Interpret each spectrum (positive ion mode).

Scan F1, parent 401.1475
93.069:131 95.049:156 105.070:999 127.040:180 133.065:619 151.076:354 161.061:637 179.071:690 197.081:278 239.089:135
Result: Composition C18H25O10+; not identified further. Retention time: 2.4 min.
Structure candidates for C18H26O11 [M+H-H2O]+, most likely first: oleoside dimethyl ester, CC=C1C(OC2OC(CO)C(O)C(O)C2O)OC=C(C(=O)OC)C1CC(=O)OC, p=30% | other, p=70%

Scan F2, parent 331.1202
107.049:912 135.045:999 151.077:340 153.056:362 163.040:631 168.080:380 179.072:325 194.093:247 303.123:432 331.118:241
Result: Ion C18H19O6+, likely [M+H]+ of C18H18O6; structure open. Retention time: 3.0 min.
Structure candidates for C18H18O6 [M+H]+, most likely first: COc1cc(C2COc3cc(O)ccc3C2=O)cc(OC)c1OC (in silico), p=14% | 3'-o-methylviolanone, COc1ccc(C2COc3cc(O)ccc3C2=O)c(OC)c1OC, p=4% | COc1cc(OC)c(C2COc3cc(O)ccc3C2=O)cc1OC, p=3% | other, p=79%

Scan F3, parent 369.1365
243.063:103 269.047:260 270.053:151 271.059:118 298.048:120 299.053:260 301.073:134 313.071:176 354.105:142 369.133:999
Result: Ion C21H21O6+, likely [M+H]+ of C21H20O6; structure open. Retention time: 3.6 min.
Structure candidates for C21H20O6 [M+H]+, most likely first: COc1c(-c2ccc(O)c(CC=C(C)C)c2)oc2cc(O)cc(O)c2c1=O, p=27% | other, p=73%

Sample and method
Instrument: Maxis II HD Bruker q-TOF
Preparation in this study: Pooled natural product standards from 96-well plates; single LC method for both polarities; Maxis II HD Bruker q-TOF, positive ESI, data-dependent MS/MS.
Run type: standard
Title: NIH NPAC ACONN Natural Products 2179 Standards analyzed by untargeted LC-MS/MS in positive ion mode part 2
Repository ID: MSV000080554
